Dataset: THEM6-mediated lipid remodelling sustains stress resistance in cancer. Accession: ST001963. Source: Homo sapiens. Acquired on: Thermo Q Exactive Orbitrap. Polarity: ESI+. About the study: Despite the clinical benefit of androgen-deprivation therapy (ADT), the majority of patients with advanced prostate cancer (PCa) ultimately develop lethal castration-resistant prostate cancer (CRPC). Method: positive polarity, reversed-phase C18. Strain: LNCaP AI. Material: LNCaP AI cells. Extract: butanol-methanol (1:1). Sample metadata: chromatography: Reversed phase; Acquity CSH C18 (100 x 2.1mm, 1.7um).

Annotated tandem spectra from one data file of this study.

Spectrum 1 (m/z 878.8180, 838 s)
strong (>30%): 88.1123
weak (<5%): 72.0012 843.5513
Ion formula C55H108NO6+; adduct and structure open. (p = 0.95)

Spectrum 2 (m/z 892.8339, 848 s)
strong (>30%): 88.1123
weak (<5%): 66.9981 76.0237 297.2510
Ion formula C56H110NO6+; adduct and structure open. (p = 0.92)

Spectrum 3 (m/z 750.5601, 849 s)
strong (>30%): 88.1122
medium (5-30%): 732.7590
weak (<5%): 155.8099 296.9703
Unassigned.

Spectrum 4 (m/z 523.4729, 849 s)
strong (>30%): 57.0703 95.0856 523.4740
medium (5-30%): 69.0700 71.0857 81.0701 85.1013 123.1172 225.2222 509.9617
Ion formula C33H63O4+; adduct and structure open. (p = 1.00).
Fragment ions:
  57.0703 C4H9+
  69.0700 C5H9+
  71.0857 C5H11+
  81.0701 C6H9+
  85.1013 C6H13+
  95.0856 C7H11+
  123.1172 C9H15+
  225.2222 C15H29O+
  523.4740 C33H63O4+ precursor

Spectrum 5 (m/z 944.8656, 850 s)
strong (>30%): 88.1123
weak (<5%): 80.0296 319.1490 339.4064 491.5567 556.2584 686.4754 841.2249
Ion formula C60H114NO6+; adduct and structure open. (p = 0.94).
Fragment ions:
  491.5567 C35H71+

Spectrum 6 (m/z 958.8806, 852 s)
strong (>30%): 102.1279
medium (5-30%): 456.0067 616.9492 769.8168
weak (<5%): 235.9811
Ion formula C61H116NO6+; adduct and structure open. (p = 0.96).
Fragment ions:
  769.8168 C54H105O+

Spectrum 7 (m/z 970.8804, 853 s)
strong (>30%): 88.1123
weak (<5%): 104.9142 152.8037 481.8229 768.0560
Ion formula C62H116NO6+; adduct and structure open. Class: Glycerolipids. (p = 0.91)

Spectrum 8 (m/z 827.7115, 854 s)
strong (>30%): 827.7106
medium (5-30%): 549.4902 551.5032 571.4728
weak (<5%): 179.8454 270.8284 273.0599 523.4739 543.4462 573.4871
C51H96NaO6+; most likely C51H96O6 as [M+Na]+. No structure assigned. Class: Glycerolipids. (p = 0.94).
Fragment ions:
  523.4739 C33H63O4+
  549.4902 C35H65O4+
  571.4728 C35H64NaO4+
  827.7106 C51H96NaO6+ precursor

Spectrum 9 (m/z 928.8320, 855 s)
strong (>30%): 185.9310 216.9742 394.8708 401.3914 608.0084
No annotation.

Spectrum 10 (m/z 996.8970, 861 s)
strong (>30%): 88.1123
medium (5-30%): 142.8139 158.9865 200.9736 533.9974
Ion formula C64H118NO6+; adduct and structure open. Class: Glycerolipids. (p = 0.94)

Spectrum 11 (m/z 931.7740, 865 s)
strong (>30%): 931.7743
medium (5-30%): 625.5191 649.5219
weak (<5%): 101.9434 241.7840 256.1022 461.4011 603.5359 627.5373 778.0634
Tentative composition C59H104NaO6+.
Fragment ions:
  461.4011 C30H53O3+
  627.5373 C41H71O4+
  649.5219 C43H69O4+
  931.7743 C59H104NaO6+ precursor

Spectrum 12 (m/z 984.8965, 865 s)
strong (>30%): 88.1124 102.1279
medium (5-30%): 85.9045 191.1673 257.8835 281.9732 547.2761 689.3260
Ion formula C63H118NO6+; adduct and structure open. (p = 0.95)

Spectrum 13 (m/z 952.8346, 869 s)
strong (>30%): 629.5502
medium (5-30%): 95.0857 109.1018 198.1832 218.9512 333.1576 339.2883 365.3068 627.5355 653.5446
C61H110NO6+; most likely C61H106O6 as [M+NH4]+. No structure assigned. (p = 1.00).
Fragment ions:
  95.0857 C7H11+
  109.1018 C8H13+
  333.1576 C18H23NO5+•
  365.3068 C23H41O3+
  627.5355 C41H71O4+
  629.5502 C41H73O4+

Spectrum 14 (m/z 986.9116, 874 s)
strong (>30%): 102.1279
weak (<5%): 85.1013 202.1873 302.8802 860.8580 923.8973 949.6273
Ion formula C63H120NO6+; adduct and structure open. (p = 0.94).
Fragment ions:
  85.1013 C6H13+

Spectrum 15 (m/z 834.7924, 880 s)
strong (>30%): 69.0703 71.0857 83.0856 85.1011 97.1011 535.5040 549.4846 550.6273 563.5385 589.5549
Ion formula C53H104NO5+; adduct and structure open. (p = 1.00).
Fragment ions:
  69.0703 C5H9+
  71.0857 C5H11+
  83.0856 C6H11+
  85.1011 C6H13+
  97.1011 C7H13+
  550.6273 C38H80N+
  563.5385 C37H71O3+
  589.5549 C39H73O3+

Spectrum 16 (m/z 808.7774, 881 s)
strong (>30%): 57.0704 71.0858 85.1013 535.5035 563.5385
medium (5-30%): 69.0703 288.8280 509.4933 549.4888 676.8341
C51H102NO5+; most likely C51H98O5 as [M+NH4]+. No structure assigned. Class: Glycerolipids. (p = 0.94).
Fragment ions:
  57.0704 C4H9+
  69.0703 C5H9+
  71.0858 C5H11+
  85.1013 C6H13+
  509.4933 C33H65O3+
  563.5385 C37H71O3+

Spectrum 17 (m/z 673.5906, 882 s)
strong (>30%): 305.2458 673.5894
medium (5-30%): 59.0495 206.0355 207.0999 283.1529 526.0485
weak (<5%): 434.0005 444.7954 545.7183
Lipid CE 18:1 (C45H78O2, [M+Na]+); chains and positions are not fixed. This ion alone may not settle the call. (p = 0.93).
Fragment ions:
  59.0495 C3H7O+
  305.2458 C18H34NaO2+
  673.5894 C45H78NaO2+ precursor

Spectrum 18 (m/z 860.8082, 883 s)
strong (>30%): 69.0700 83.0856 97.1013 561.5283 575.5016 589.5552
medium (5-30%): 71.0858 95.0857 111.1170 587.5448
C55H106NO5+; most likely C55H102O5 as [M+NH4]+. No structure assigned. (p = 0.97).
Fragment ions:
  69.0700 C5H9+
  71.0858 C5H11+
  83.0856 C6H11+
  95.0857 C7H11+
  97.1013 C7H13+
  111.1170 C8H15+
  589.5552 C39H73O3+

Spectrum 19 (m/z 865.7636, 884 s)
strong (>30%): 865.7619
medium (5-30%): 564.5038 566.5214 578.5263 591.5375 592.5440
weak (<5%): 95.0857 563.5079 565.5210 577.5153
Tentative composition C55H102NaO5+.
Fragment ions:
  95.0857 C7H11+
  565.5210 C36H69O4+
  577.5153 C35H70NaO4+
  591.5375 C38H71O4+
  865.7619 C55H102NaO5+ precursor

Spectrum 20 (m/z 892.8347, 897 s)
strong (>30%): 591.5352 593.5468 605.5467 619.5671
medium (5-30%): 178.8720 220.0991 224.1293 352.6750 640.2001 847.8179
Not annotated.

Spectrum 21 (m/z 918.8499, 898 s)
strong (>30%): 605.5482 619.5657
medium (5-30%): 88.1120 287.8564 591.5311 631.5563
Ion formula C58H112NO6+; adduct and structure open. Class: Glycerolipids. (p = 0.99).
Fragment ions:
  619.5657 C40H75O4+
  631.5563 C40H73NO4+•

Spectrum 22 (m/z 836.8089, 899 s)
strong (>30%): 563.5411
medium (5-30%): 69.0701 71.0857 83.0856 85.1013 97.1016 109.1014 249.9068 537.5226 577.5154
Tentative composition C53H106NO5+.
Fragment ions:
  69.0701 C5H9+
  71.0857 C5H11+
  83.0856 C6H11+
  85.1013 C6H13+
  97.1016 C7H13+
  109.1014 C8H13+
  563.5411 C37H71O3+

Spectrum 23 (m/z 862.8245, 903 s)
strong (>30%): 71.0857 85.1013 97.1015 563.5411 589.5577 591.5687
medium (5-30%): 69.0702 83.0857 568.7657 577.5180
C55H108NO5+; most likely C55H104O5 as [M+NH4]+. No structure assigned. (p = 0.96).
Fragment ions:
  69.0702 C5H9+
  71.0857 C5H11+
  83.0857 C6H11+
  85.1013 C6H13+
  97.1015 C7H13+
  563.5411 C37H71O3+
  577.5180 C37H69O4+
  589.5577 C39H73O3+

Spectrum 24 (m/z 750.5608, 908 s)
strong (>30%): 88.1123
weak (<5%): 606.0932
Unassigned.

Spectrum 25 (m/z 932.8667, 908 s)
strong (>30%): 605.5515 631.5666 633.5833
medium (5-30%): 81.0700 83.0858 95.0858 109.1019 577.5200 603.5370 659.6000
[M+NH4]+ of TG 56:2, C59H110O6 (rule-based lipid annotation). Only the total of carbons and double bonds is known.
Fragment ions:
  81.0700 C6H9+
  83.0858 C6H11+
  95.0858 C7H11+
  109.1019 C8H13+
  577.5200 C37H69O4+
  603.5370 C39H71O4+
  605.5515 C39H73O4+
  631.5666 C41H75O4+
  633.5833 C41H77O4+
  659.6000 C43H79O4+

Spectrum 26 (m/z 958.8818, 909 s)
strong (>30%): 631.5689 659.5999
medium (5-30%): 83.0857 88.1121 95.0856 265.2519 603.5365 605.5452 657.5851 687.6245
Level 3: TG 58:3 | C61H112O6 | [M+NH4]+. Only the total of carbons and double bonds is known.
Fragment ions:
  83.0857 C6H11+
  88.1121 C5H14N+
  95.0856 C7H11+
  265.2519 C18H33O+
  603.5365 C39H71O4+
  631.5689 C41H75O4+
  657.5851 C43H77O4+
  659.5999 C43H79O4+

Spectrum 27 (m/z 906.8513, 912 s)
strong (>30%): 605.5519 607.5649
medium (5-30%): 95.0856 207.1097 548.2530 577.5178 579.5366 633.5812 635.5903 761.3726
[M+NH4]+ of TG 54:1, C57H108O6 (rule-based lipid annotation). Only the total of carbons and double bonds is known.
Fragment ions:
  95.0856 C7H11+
  577.5178 C37H69O4+
  579.5366 C37H71O4+
  605.5519 C39H73O4+
  607.5649 C39H75O4+
  633.5812 C41H77O4+

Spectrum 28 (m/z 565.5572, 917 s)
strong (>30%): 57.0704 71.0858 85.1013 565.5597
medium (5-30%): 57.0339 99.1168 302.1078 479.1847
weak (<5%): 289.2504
Level 4: C37H73O3+.
Fragment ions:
  57.0339 C3H5O+
  57.0704 C4H9+
  71.0858 C5H11+
  85.1013 C6H13+
  99.1168 C7H15+
  565.5597 C37H73O3+ precursor

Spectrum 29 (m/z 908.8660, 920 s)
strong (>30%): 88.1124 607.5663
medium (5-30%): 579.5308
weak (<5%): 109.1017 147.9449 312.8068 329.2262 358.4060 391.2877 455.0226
Ion formula C57H114NO6+; adduct and structure open. Class: Glycerolipids. (p = 1.00).
Fragment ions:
  607.5663 C39H75O4+

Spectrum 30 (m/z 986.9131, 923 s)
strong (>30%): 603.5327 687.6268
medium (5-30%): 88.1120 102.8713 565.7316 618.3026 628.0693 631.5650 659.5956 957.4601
Ion formula C63H120NO6+; adduct and structure open. Class: Glycerolipids. (p = 1.00).
Fragment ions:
  631.5650 C41H75O4+
  659.5956 C43H79O4+
  687.6268 C45H83O4+

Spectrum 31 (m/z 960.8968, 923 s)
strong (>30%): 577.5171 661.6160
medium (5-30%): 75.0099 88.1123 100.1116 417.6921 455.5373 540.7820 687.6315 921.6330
Ion formula C61H118NO6+; adduct and structure open. Class: Glycerolipids. (p = 1.00).
Fragment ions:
  661.6160 C43H81O4+
  687.6315 C45H83O4+

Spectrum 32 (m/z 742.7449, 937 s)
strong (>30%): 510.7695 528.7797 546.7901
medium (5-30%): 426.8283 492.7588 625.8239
Unassigned.

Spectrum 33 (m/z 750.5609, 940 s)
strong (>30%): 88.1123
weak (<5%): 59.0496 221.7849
Unassigned.

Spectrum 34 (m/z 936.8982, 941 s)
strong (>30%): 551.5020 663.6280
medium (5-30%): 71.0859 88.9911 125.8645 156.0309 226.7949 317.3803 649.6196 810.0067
Lipid: TG 56:0 (C59H114O6, [M+NH4]+). Only the total of carbons and double bonds is known.
Fragment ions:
  71.0859 C5H11+
  551.5020 C35H67O4+
  663.6280 C43H83O4+
